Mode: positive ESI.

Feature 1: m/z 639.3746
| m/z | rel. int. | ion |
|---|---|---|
| 225.1444 | 4 | C8H21N2O5+ |
| 245.1348 | 4 |  |
| 283.1467 | 5 | C22H19+ |
| 285.1588 | 10 | C17H21N2O2+ |
| 301.1522 | 9 | C17H21N2O3+ |
| 323.1815 | 4 | C13H27N2O7+ |
| 329.1450 | 6 | C13H21N4O6+ |
| 343.1641 | 31 | C19H23N2O4+ |
| 344.1711 | 40 | C16H26NO7+ |
| 345.1828 | 6 | C24H25O2+ |
| 408.2284 | 4 |  |
| 468.2484 | 69 | C26H34N3O5+ |
| 469.2522 | 23 |  |
| 593.2543 | 4 |  |
| 593.3343 | 81 | C33H45N4O6+ (loss of C2H6O) |
| 594.3387 | 33 |  |
| 595.3413 | 6 |  |
| 639.3745 | 100 | precursor |
Call: C35H51N4O7+; most likely C35H50N4O7 as [M+H]+. No structure assigned. It comes off at 219 s.

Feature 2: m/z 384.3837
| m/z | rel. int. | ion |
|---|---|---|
| 81.0682 | 1 |  |
| 83.0852 | 3 | C6H11+ |
| 95.0853 | 1 | C7H11+ |
| 97.0635 | 2 | C6H9O+ |
| 97.0996 | 3 |  |
| 100.0745 | 1 | C5H10NO+ |
| 111.1175 | 1 | C8H15+ |
| 114.0907 | 1 | C6H12NO+ |
| 125.1286 | 1 |  |
| 135.1168 | 1 | C10H15+ |
| 163.1495 | 1 |  |
| 338.3453 | 1 |  |
| 349.3135 | 1 |  |
| 349.3443 | 2 | C24H45O+ (loss of H2O + NH3) |
| 366.3722 | 11 | C24H48NO+ (loss of H2O) |
| 367.3774 | 2 |  |
| 382.4374 | 4 |  |
| 384.3835 | 100 | precursor |
Call: Composition C24H50NO2+; not identified further. It comes off at 537 s.

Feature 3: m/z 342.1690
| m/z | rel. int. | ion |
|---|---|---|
| 105.0328 | 30 | C7H5O+ |
| 123.1186 | 8 |  |
| 126.0956 | 4 |  |
| 149.0591 | 6 | C9H9O2+ |
| 160.9937 | 4 |  |
| 163.0487 | 9 |  |
| 163.0746 | 100 | C10H11O2+ |
| 164.0749 | 5 |  |
| 181.0499 | 10 | C9H9O4+ |
| 202.1075 | 10 | C9H16NO4+ |
| 243.1524 | 8 |  |
| 246.0934 | 4 |  |
| 246.1223 | 4 |  |
| 265.0858 | 5 | C17H13O3+ (loss of C3H11NO) |
| 280.1019 | 4 |  |
| 297.1093 | 4 |  |
| 325.0930 | 4 |  |
| 342.1671 | 20 | precursor |
Call: Composition C20H24NO4+; not identified further. It comes off at 141 s.

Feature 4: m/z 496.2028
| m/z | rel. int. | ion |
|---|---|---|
| 125.0592 | 5 | C7H9O2+ |
| 149.0596 | 5 | C9H9O2+ |
| 153.0557 | 14 |  |
| 154.0487 | 6 | C7H8NO3+ |
| 154.0614 | 7 |  |
| 170.0559 | 10 |  |
| 185.0455 | 5 |  |
| 185.0808 | 100 | C9H13O4+ |
| 186.0815 | 6 |  |
| 197.0810 | 4 | C10H13O4+ |
| 233.0832 | 4 |  |
| 243.0623 | 4 |  |
| 263.0902 | 5 | C14H15O5+ |
| 268.0654 | 4 |  |
| 281.1023 | 9 |  |
| 309.0586 | 5 |  |
| 337.0980 | 6 | C9H21O13+ |
| 347.1297 | 20 |  |
Call: C20H34NO13+; most likely C20H30O13 as [M+NH4]+. No structure assigned. It comes off at 119 s.

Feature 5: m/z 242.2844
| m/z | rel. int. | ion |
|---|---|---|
| 85.0999 | 22 | C6H13+ |
| 141.1607 | 5 |  |
| 147.1637 | 5 |  |
| 242.2823 | 100 | precursor |
Call: Composition C16H36N+; not identified further. Class: Organonitrogen compounds. It comes off at 633 s.

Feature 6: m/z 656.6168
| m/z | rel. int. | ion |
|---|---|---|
| 252.2686 | 10 | C17H34N+ |
| 264.2670 | 35 | C18H34N+ |
| 265.2540 | 14 |  |
| 282.2789 | 100 | C18H36NO+ |
| 283.2822 | 21 |  |
| 300.2899 | 9 | C18H38NO2+ |
| 337.1048 | 10 |  |
| 338.1125 | 19 |  |
| 339.1131 | 9 |  |
| 401.2310 | 13 |  |
| 620.5977 | 19 | C40H78NO3+ (loss of 2 H2O) |
| 638.6050 | 49 | C40H80NO4+ (loss of H2O) |
| 639.6136 | 28 |  |
| 653.4616 | 10 |  |
| 653.5356 | 19 |  |
| 654.4051 | 9 |  |
| 654.5223 | 9 |  |
| 656.6174 | 80 | precursor |
Call: C40H82NO5+; most likely C40H81NO5 as [M+H]+. No structure assigned. It comes off at 540 s.

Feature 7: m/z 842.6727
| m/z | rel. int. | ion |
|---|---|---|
| 87.0436 | 7 | C4H7O2+ |
| 175.1326 | 7 | C9H19O3+ |
| 227.1997 | 17 | C14H27O2+ |
| 260.2375 | 7 | C18H30N+ |
| 278.2479 | 14 | C18H32NO+ |
| 644.5870 | 11 | C46H76O+• |
| 662.6060 | 56 | C42H80NO4+ |
| 663.6129 | 27 |  |
| 664.6137 | 14 | C46H80O2+• |
| 675.4984 | 12 | C37H71O10+ |
| 677.5115 | 15 |  |
| 680.5470 | 8 | C40H74NO7+ |
| 680.6188 | 100 | C42H82NO5+ |
| 681.6212 | 47 |  |
| 682.6248 | 15 |  |
| 821.5605 | 7 |  |
| 839.5825 | 17 |  |
| 841.0837 | 7 |  |
Call: C48H92NO10+; most likely C48H91NO10 as [M+H]+. No structure assigned. It comes off at 565 s.

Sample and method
Source: Homo sapiens
Mass spectrometer: maXis
Material: feces
Project: Danone fermentation study
